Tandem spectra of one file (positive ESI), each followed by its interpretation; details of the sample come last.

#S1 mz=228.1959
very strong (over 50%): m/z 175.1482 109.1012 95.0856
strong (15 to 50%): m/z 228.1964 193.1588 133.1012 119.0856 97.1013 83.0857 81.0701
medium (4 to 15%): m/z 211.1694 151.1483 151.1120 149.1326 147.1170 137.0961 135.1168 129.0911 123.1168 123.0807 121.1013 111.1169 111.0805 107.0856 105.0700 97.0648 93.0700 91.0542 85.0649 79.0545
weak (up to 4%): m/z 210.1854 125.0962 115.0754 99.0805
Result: The ion is C13H26NO2+. Likely class: Fatty Acyls. (p = 1.00). Elutes at 11.3 min.
Peaks: m/z 79.0545 C6H7+; m/z 81.0701 C6H9+; m/z 83.0857 C6H11+; m/z 85.0649 C5H9O+; m/z 91.0542 C7H7+; m/z 93.0700 C7H9+; m/z 95.0856 C7H11+; m/z 97.0648 C6H9O+; m/z 97.1013 C7H13+; m/z 105.0700 C8H9+; m/z 107.0856 C8H11+; m/z 109.1012 C8H13+; m/z 111.0805 C7H11O+; m/z 111.1169 C8H15+; m/z 119.0856 C9H11+; m/z 121.1013 C9H13+; m/z 123.0807 C8H11O+; m/z 123.1168 C9H15+; m/z 129.0911 C7H13O2+ loss of C6H13N; m/z 133.1012 C10H13+ loss of C3H13NO2; m/z 135.1168 C10H15+ loss of C3H11NO2; m/z 147.1170 C11H15+ loss of C2H11NO2; m/z 149.1326 C11H17+ loss of C2H9NO2; m/z 151.1120 C10H15O+ loss of C3H11NO; m/z 151.1483 C11H19+ loss of C2H7NO2; m/z 175.1482 C13H19+ loss of 2 H2O + NH3; m/z 193.1588 C13H21O+ loss of H2O + NH3; m/z 211.1694 C13H23O2+ loss of NH3; m/z 228.1964 precursor

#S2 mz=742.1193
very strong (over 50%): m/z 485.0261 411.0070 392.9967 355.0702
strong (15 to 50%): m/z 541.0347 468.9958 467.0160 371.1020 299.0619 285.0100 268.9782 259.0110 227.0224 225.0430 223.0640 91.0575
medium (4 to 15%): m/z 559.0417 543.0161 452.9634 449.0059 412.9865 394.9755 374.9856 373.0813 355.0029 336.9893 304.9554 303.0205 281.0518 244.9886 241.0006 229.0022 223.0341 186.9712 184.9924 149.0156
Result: Unknown. Elutes at 11.3 min.

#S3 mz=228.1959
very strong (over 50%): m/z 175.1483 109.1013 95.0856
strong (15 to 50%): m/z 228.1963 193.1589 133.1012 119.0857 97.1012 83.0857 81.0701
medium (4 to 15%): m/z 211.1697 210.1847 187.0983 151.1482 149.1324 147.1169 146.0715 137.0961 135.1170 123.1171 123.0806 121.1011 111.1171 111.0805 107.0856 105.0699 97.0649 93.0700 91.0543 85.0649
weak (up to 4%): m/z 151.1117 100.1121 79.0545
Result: The ion is C13H26NO2+. Likely class: Fatty Acyls. (p = 1.00). Elutes at 11.4 min.
Peaks: m/z 81.0701 C6H9+; m/z 83.0857 C6H11+; m/z 85.0649 C5H9O+; m/z 91.0543 C7H7+; m/z 93.0700 C7H9+; m/z 95.0856 C7H11+; m/z 97.0649 C6H9O+; m/z 97.1012 C7H13+; m/z 105.0699 C8H9+; m/z 107.0856 C8H11+; m/z 109.1013 C8H13+; m/z 111.0805 C7H11O+; m/z 111.1171 C8H15+; m/z 119.0857 C9H11+; m/z 121.1011 C9H13+; m/z 123.0806 C8H11O+; m/z 123.1171 C9H15+; m/z 133.1012 C10H13+ loss of C3H13NO2; m/z 135.1170 C10H15+ loss of C3H11NO2; m/z 147.1169 C11H15+ loss of C2H11NO2; m/z 149.1324 C11H17+ loss of C2H9NO2; m/z 151.1482 C11H19+ loss of C2H7NO2; m/z 175.1483 C13H19+ loss of 2 H2O + NH3; m/z 193.1589 C13H21O+ loss of H2O + NH3; m/z 210.1847 C13H24NO+ loss of H2O; m/z 211.1697 C13H23O2+ loss of NH3; m/z 228.1963 precursor

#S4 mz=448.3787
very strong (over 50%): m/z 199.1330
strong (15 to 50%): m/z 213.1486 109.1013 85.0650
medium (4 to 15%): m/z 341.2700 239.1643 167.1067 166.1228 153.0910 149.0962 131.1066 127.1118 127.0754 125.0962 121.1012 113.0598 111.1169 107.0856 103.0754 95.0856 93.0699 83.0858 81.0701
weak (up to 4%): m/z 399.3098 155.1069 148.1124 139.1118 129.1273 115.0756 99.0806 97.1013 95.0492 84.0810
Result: Ion formula probably C28H50NO3+. (p = 0.88). Elutes at 11.4 min.
Peaks: m/z 81.0701 C6H9+; m/z 83.0858 C6H11+; m/z 85.0650 C5H9O+; m/z 93.0699 C7H9+; m/z 95.0856 C7H11+; m/z 103.0754 C5H11O2+; m/z 107.0856 C8H11+; m/z 109.1013 C8H13+; m/z 111.1169 C8H15+; m/z 113.0598 C6H9O2+; m/z 121.1012 C9H13+; m/z 125.0962 C8H13O+; m/z 127.0754 C7H11O2+; m/z 127.1118 C8H15O+; m/z 131.1066 C7H15O2+; m/z 149.0962 C10H13O+; m/z 153.0910 C9H13O2+; m/z 166.1228 C10H16NO+; m/z 167.1067 C10H15O2+; m/z 199.1330 C11H19O3+; m/z 213.1486 C12H21O3+; m/z 239.1643 C14H23O3+

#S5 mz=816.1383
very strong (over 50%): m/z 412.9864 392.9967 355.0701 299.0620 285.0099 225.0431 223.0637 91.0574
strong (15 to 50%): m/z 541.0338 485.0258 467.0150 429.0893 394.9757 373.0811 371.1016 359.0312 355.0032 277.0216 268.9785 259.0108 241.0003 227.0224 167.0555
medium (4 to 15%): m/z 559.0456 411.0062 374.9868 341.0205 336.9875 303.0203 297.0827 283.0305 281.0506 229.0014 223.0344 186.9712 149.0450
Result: Unassigned. Elutes at 11.5 min.

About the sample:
Source given for the study: environmental samples
Mass spectrometer: Q Exactive
Study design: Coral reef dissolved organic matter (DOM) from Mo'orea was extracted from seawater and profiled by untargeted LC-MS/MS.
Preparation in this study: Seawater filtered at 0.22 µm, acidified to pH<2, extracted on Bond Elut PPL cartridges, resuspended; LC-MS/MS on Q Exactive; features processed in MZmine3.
Setting: coral reef, Mo'orea
Material: seawater DOM (PPL extract)
Method: Q Exactive LC-MS/MS, PPL extract
Dataset: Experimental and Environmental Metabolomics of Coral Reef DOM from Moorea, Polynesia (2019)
